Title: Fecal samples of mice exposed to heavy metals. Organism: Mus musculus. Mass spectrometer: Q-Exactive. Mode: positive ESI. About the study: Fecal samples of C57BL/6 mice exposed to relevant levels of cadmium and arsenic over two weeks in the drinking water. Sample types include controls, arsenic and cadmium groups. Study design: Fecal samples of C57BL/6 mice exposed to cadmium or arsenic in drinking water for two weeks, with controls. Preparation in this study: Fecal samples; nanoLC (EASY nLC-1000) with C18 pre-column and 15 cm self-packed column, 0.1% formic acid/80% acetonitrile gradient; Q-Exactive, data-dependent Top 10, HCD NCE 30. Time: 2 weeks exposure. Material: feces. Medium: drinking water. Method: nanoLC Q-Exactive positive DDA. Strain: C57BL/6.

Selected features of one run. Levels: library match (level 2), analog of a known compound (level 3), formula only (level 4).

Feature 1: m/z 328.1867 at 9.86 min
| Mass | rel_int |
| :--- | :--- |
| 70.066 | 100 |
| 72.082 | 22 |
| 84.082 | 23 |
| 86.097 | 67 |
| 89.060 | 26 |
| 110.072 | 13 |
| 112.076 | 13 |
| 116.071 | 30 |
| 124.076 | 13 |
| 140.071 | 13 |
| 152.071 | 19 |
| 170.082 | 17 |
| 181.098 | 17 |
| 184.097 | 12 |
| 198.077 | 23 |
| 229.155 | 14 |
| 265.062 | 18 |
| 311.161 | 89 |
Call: Ion formula C15H26N3O5+; adduct and structure open.
Peaks: 70.066 C4H8N+ | 72.082 C4H10N+ | 84.082 C5H10N+ | 86.097 C5H12N+ | 89.060 C4H9O2+ | 110.072 C5H8N3+ | 112.076 C6H10NO+ | 116.071 C5H10NO2+ | 124.076 C7H10NO+ | 140.071 C7H10NO2+ | 152.071 C8H10NO2+ | 170.082 C8H12NO3+ | 181.098 C9H13N2O2+ | 184.097 C9H14NO3+ | 198.077 C9H12NO4+ | 229.155 C11H21N2O3+ (loss of C4H5NO2) | 311.161 C15H23N2O5+ (loss of NH3)

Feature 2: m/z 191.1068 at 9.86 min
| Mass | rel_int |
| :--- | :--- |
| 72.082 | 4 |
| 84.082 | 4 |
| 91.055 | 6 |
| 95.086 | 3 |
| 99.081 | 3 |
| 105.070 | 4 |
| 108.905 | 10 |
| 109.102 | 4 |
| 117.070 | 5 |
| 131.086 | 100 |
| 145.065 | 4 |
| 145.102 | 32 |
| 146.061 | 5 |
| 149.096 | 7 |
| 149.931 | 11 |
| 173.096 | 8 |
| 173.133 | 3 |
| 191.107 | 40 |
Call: Ion formula C12H15O2+; adduct and structure open.
Peaks: 91.055 C7H7+ | 105.070 C8H9+ (loss of C4H6O2) | 109.102 C8H13+ (loss of C4H2O2) | 117.070 C9H9+ (loss of C3H6O2) | 131.086 C10H11+ (loss of C2H4O2) | 145.065 C10H9O+ (loss of C2H6O) | 145.102 C11H13+ (loss of CH2O2) | 149.096 C10H13O+ (loss of C2H2O) | 173.096 C12H13O+ (loss of H2O) | 191.107 precursor

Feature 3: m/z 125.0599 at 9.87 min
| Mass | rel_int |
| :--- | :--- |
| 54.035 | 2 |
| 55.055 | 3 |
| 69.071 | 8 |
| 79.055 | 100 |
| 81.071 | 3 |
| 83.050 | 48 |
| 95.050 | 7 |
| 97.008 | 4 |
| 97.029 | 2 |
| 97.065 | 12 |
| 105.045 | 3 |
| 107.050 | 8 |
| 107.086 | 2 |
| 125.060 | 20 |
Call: Ion formula C7H9O2+; adduct and structure open.
Peaks: 69.071 C5H9+ (loss of C2O2) | 79.055 C6H7+ (loss of CH2O2) | 83.050 C5H7O+ (loss of C2H2O) | 95.050 C6H7O+ (loss of CH2O) | 97.065 C6H9O+ (loss of CO) | 107.050 C7H7O+ (loss of H2O) | 125.060 precursor

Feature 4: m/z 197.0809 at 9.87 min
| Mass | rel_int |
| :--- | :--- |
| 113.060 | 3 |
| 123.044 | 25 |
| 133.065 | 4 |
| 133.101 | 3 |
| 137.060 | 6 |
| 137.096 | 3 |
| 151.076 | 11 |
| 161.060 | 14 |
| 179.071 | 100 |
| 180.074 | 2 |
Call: C10H13O4+; most likely C10H12O4 as [M+H]+. No structure assigned.
Peaks: 123.044 C7H7O2+ (loss of C3H6O2) | 137.060 C8H9O2+ (loss of C2H4O2) | 151.076 C9H11O2+ (loss of CH2O2) | 161.060 C10H9O2+ (loss of 2 H2O) | 179.071 C10H11O3+ (loss of H2O)

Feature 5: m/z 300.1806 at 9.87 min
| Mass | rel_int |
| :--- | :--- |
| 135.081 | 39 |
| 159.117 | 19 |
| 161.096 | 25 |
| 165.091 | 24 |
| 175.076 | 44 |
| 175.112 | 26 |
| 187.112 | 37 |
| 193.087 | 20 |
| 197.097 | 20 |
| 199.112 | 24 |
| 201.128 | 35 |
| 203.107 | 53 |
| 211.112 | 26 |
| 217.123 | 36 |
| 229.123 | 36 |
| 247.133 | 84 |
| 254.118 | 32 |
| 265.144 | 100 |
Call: C15H26NO5+; most likely C15H22O5 as [M+NH4]+. No structure assigned.
Peaks: 135.081 C9H11O+ | 159.117 C12H15+ | 161.096 C11H13O+ | 165.091 C10H13O2+ | 175.112 C12H15O+ | 187.112 C13H15O+ | 197.097 C14H13O+ | 199.112 C14H15O+ | 201.128 C14H17O+ (loss of CH9NO4) | 203.107 C13H15O2+ (loss of C2H11NO3) | 211.112 C15H15O+ (loss of H11NO4) | 217.123 C14H17O2+ (loss of CH9NO3) | 229.123 C15H17O2+ (loss of H9NO3) | 247.133 C15H19O3+ (loss of 2 H2O + NH3) | 265.144 C15H21O4+ (loss of H2O + NH3)

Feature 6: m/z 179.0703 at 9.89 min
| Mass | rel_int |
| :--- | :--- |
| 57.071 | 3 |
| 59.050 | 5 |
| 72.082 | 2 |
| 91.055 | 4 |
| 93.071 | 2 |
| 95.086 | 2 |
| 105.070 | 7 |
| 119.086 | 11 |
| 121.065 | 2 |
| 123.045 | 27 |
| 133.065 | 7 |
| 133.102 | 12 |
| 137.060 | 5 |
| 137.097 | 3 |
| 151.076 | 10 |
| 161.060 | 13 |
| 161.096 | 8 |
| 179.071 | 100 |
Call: Ion formula C10H11O3+; adduct and structure open. May be an in-source fragment.
Peaks: 59.050 C3H7O+ | 91.055 C7H7+ (loss of C3H4O3) | 93.071 C7H9+ (loss of C3H2O3) | 95.086 C7H11+ (loss of C3O3) | 105.070 C8H9+ (loss of C2H2O3) | 121.065 C8H9O+ (loss of C2H2O2) | 123.045 C7H7O2+ (loss of C3H4O) | 133.065 C9H9O+ (loss of CH2O2) | 137.060 C8H9O2+ (loss of C2H2O) | 151.076 C9H11O2+ (loss of CO) | 161.060 C10H9O2+ (loss of H2O) | 179.071 precursor

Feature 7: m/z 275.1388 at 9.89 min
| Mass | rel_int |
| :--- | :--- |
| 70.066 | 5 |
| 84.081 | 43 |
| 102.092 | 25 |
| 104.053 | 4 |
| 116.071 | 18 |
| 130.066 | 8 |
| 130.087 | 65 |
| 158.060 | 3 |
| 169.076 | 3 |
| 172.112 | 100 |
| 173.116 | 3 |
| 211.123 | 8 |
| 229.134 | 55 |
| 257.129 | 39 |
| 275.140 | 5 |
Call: C15H19N2O3+; most likely C15H18N2O3 as [M+H]+. No structure assigned.
Chance of each structure for C15H18N2O3 [M+H]+: 12% CC(C)C(NCC(=O)c1c[nH]c2ccccc12)C(=O)O (in silico) | 88% other
Peaks: 70.066 C4H8N+ | 84.081 C5H10N+ | 102.092 C5H12NO+ | 116.071 C5H10NO2+ | 130.066 C9H8N+ | 130.087 C6H12NO2+ | 172.112 C12H14N+ | 211.123 C14H15N2+ (loss of CH2O2 + H2O) | 229.134 C14H17N2O+ (loss of CH2O2) | 257.129 C15H17N2O2+ (loss of H2O) | 275.140 precursor

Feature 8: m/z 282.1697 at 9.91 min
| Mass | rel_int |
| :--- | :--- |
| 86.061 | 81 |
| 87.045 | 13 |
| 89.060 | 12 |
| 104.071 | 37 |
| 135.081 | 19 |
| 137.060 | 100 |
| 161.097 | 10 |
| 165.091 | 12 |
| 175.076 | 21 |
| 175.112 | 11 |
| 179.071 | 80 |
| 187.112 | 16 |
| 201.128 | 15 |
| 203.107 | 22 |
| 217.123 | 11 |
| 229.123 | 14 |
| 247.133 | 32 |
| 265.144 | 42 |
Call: Ion formula C15H24NO4+; adduct and structure open.
Peaks: 87.045 C4H7O2+ | 135.081 C9H11O+ | 137.060 C8H9O2+ | 161.097 C11H13O+ | 165.091 C10H13O2+ | 175.112 C12H15O+ | 179.071 C10H11O3+ | 187.112 C13H15O+ (loss of C2H9NO3) | 201.128 C14H17O+ (loss of CH7NO3) | 203.107 C13H15O2+ (loss of C2H9NO2) | 217.123 C14H17O2+ (loss of CH7NO2) | 229.123 C15H17O2+ (loss of 2 H2O + NH3) | 247.133 C15H19O3+ (loss of H2O + NH3) | 265.144 C15H21O4+ (loss of NH3)

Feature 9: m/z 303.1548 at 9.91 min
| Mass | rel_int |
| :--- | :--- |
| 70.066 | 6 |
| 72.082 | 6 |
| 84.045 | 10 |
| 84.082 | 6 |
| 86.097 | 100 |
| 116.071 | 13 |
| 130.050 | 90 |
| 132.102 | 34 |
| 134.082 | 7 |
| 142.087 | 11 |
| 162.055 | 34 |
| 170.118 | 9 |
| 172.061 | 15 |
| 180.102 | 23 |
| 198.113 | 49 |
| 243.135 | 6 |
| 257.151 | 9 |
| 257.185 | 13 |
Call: C13H23N2O6+; most likely C13H22N2O6 as [M+H]+. No structure assigned. Likely class: Carboxylic acids and derivatives.
Chance of each structure for C13H22N2O6 [M+H]+: 19% CC(=O)NC(CCC(=O)NC(CC(C)C)C(=O)O)C(=O)O (in silico) | 81% other
Peaks: 70.066 C4H8N+ | 72.082 C4H10N+ | 84.045 C4H6NO+ | 84.082 C5H10N+ | 86.097 C5H12N+ | 116.071 C5H10NO2+ | 130.050 C5H8NO3+ | 132.102 C6H14NO2+ | 134.082 C5H12NO3+ | 142.087 C7H12NO2+ | 162.055 C9H8NO2+ | 170.118 C9H16NO2+ | 172.061 C7H10NO4+ | 180.102 C10H14NO2+ | 198.113 C10H16NO3+ | 243.135 C11H19N2O4+ (loss of C2H4O2) | 257.151 C12H21N2O4+ (loss of CH2O2)

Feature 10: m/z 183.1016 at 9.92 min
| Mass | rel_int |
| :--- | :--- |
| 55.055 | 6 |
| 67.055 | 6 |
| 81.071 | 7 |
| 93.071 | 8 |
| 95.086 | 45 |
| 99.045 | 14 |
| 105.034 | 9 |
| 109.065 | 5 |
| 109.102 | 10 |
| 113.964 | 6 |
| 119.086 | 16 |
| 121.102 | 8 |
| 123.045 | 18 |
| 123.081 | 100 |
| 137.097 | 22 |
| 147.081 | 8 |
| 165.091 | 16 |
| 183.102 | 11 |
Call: Ion formula C10H15O3+; adduct and structure open.
Peaks: 55.055 C4H7+ | 67.055 C5H7+ | 81.071 C6H9+ | 93.071 C7H9+ (loss of C3H6O3) | 95.086 C7H11+ (loss of C3H4O3) | 99.045 C5H7O2+ (loss of C5H8O) | 105.034 C7H5O+ (loss of C3H10O2) | 109.065 C7H9O+ (loss of C3H6O2) | 109.102 C8H13+ (loss of C2H2O3) | 119.086 C9H11+ (loss of CH2O2 + H2O) | 121.102 C9H13+ (loss of CH2O3) | 123.045 C7H7O2+ (loss of C3H8O) | 123.081 C8H11O+ (loss of C2H4O2) | 137.097 C9H13O+ (loss of CH2O2) | 147.081 C10H11O+ (loss of 2 H2O) | 165.091 C10H13O2+ (loss of H2O) | 183.102 precursor

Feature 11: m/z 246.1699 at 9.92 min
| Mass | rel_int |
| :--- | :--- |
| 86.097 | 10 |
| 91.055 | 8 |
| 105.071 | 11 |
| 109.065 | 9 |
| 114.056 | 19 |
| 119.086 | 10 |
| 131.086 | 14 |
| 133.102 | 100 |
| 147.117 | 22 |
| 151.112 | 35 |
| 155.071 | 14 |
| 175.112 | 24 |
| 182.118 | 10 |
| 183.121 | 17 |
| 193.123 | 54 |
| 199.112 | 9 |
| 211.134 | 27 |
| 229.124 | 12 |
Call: C12H24NO4+; most likely C12H20O4 as [M+NH4]+. No structure assigned.
Peaks: 91.055 C7H7+ | 105.071 C8H9+ | 109.065 C7H9O+ | 119.086 C9H11+ | 131.086 C10H11+ | 133.102 C10H13+ | 147.117 C11H15+ (loss of CH9NO4) | 151.112 C10H15O+ (loss of C2H9NO3) | 175.112 C12H15O+ (loss of H9NO3) | 182.118 C10H16NO2+ (loss of C2H8O2) | 193.123 C12H17O2+ (loss of 2 H2O + NH3) | 211.134 C12H19O3+ (loss of H2O + NH3)

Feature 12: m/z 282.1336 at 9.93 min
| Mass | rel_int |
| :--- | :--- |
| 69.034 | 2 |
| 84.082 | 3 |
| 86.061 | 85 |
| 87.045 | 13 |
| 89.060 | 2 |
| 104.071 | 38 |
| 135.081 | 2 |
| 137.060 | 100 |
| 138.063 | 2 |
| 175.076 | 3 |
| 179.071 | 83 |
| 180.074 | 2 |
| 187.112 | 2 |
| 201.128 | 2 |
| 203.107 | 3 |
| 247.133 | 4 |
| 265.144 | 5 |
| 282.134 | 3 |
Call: C14H20NO5+; most likely C14H19NO5 as [M+H]+. No structure assigned.
Chance of each structure for C14H19NO5 [M+H]+: 48% COc1cc(CCC(=O)NCCCC(=O)O)ccc1O | 52% other
Peaks: 86.061 C4H8NO+ | 87.045 C4H7O2+ | 104.071 C4H10NO2+ | 137.060 C8H9O2+ | 179.071 C10H11O3+ | 282.134 precursor

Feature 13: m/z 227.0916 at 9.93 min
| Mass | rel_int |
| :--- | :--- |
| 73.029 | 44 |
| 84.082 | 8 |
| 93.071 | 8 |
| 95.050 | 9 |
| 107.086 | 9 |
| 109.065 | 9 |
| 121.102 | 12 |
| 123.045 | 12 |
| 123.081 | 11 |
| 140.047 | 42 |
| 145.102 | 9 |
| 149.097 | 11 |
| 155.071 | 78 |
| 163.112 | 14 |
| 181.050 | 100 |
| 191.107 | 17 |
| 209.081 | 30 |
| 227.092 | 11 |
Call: C11H15O5+; most likely C11H14O5 as [M+H]+. No structure assigned.
Chance of each structure for C11H14O5 [M+H]+: 59% COc1cc(C(=O)CCO)cc(OC)c1O | 41% other
Peaks: 73.029 C3H5O2+ | 93.071 C7H9+ | 95.050 C6H7O+ | 107.086 C8H11+ | 109.065 C7H9O+ | 121.102 C9H13+ | 123.045 C7H7O2+ | 123.081 C8H11O+ | 140.047 C7H8O3+• | 149.097 C10H13O+ (loss of CH2O4) | 155.071 C8H11O3+ (loss of C3H4O2) | 181.050 C9H9O4+ (loss of C2H6O) | 209.081 C11H13O4+ (loss of H2O) | 227.092 precursor

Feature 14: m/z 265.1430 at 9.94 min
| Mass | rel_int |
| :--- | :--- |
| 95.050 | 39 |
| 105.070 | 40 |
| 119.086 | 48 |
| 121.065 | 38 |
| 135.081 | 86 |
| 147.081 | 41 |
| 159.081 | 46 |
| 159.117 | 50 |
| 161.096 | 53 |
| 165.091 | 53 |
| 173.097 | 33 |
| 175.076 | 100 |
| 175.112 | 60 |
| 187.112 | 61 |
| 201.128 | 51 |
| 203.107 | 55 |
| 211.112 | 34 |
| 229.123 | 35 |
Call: Ion formula C15H21O4+; adduct and structure open. Possibly an in-source product of 8.
Peaks: 95.050 C6H7O+ | 105.070 C8H9+ | 119.086 C9H11+ | 121.065 C8H9O+ | 135.081 C9H11O+ | 147.081 C10H11O+ | 159.081 C11H11O+ | 159.117 C12H15+ | 161.096 C11H13O+ | 165.091 C10H13O2+ | 173.097 C12H13O+ (loss of C3H8O3) | 175.076 C11H11O2+ (loss of C4H10O2) | 175.112 C12H15O+ (loss of C3H6O3) | 187.112 C13H15O+ (loss of C2H6O3) | 201.128 C14H17O+ (loss of CH2O2 + H2O) | 203.107 C13H15O2+ (loss of C2H6O2) | 211.112 C15H15O+ (loss of 3 H2O) | 229.123 C15H17O2+ (loss of 2 H2O)

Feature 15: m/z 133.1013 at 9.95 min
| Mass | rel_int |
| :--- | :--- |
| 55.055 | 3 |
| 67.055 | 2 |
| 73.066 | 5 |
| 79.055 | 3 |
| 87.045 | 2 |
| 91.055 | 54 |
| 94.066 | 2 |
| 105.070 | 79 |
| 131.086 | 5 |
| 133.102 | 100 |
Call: Ion formula C10H13+; adduct and structure open.
Peaks: 91.055 C7H7+ (loss of C3H6) | 105.070 C8H9+ (loss of C2H4) | 133.102 precursor

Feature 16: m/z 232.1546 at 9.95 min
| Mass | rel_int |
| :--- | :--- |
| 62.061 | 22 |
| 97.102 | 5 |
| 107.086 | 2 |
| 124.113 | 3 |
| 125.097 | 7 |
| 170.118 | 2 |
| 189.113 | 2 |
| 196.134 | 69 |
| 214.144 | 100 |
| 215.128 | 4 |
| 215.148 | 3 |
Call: Ion formula C11H22NO4+; adduct and structure open.
Peaks: 62.061 C2H8NO+ | 97.102 C7H13+ | 125.097 C8H13O+ | 196.134 C11H18NO2+ (loss of 2 H2O) | 214.144 C11H20NO3+ (loss of H2O) | 215.128 C11H19O4+ (loss of NH3)

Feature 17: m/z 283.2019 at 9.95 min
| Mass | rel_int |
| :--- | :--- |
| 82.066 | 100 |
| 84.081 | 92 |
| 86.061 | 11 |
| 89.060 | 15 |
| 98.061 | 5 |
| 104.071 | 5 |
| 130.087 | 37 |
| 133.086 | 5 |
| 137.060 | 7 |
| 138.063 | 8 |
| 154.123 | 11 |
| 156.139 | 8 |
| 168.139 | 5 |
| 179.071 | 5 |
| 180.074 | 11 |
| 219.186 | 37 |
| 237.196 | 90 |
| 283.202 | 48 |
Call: Ion formula C15H27N2O3+; adduct and structure open.
Peaks: 82.066 C5H8N+ | 84.081 C5H10N+ | 86.061 C4H8NO+ | 98.061 C5H8NO+ | 104.071 C4H10NO2+ | 130.087 C6H12NO2+ | 137.060 C8H9O2+ | 154.123 C9H16NO+ | 156.139 C9H18NO+ | 168.139 C10H18NO+ | 219.186 C14H23N2+ (loss of CH2O2 + H2O) | 237.196 C14H25N2O+ (loss of CH2O2) | 283.202 precursor

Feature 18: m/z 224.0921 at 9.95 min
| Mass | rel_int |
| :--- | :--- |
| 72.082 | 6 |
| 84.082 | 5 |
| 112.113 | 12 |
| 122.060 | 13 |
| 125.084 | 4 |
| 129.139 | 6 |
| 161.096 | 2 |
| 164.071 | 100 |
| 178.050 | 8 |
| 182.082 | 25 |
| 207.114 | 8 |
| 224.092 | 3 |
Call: C11H14NO4+; most likely C11H13NO4 as [M+H]+. No structure assigned.
Chance of each structure for C11H13NO4 [M+H]+: 26% 3-(3-acetamido-4-hydroxyphenyl)propanoic acid, CC(=O)Nc1cc(CCC(=O)O)ccc1O | 74% other
Peaks: 72.082 C4H10N+ | 84.082 C5H10N+ | 122.060 C7H8NO+ | 164.071 C9H10NO2+ (loss of C2H4O2) | 178.050 C9H8NO3+ (loss of C2H6O) | 182.082 C9H12NO3+ (loss of C2H2O) | 224.092 precursor

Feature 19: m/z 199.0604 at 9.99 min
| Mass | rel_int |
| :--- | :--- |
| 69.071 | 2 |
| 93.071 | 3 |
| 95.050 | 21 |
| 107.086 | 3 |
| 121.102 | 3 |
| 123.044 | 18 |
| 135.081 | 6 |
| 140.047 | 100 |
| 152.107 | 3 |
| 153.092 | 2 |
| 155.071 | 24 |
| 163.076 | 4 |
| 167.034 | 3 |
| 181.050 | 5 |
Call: [M+H]+ of C9H10O5. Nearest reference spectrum Syringic acid, COc1cc(C(=O)O)cc(OC)c1O; the fit is partial, so an isomer is as likely.
Peaks: 95.050 C6H7O+ | 123.044 C7H7O2+ (loss of C2H4O3) | 140.047 C7H8O3+• | 155.071 C8H11O3+ (loss of CO2) | 167.034 C8H7O4+ (loss of CH4O) | 181.050 C9H9O4+ (loss of H2O)

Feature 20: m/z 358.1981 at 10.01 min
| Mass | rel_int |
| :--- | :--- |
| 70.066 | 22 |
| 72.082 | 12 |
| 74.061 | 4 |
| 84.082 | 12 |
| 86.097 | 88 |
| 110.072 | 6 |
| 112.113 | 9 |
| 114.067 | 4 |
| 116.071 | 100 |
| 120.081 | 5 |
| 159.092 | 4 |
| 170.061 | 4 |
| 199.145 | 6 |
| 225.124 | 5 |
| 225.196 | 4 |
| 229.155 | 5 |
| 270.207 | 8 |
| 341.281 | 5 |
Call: C16H28N3O6+; most likely C16H27N3O6 as [M+H]+. No structure assigned.
Chance of each structure for C16H27N3O6 [M+H]+: 12% CCC(C)C(NC(=O)C(CO)NC(C)=O)C(=O)N1CCCC1C(=O)O (in silico) | 88% other
Peaks: 70.066 C4H8N+ | 72.082 C4H10N+ | 74.061 C3H8NO+ | 84.082 C5H10N+ | 86.097 C5H12N+ | 110.072 C5H8N3+ | 112.113 C7H14N+ | 116.071 C5H10NO2+ | 120.081 C8H10N+ | 159.092 C10H11N2+ | 199.145 C10H19N2O2+ | 225.124 C11H17N2O3+ | 229.155 C11H21N2O3+ | 270.207 C15H28NO3+ (loss of CN2O3)
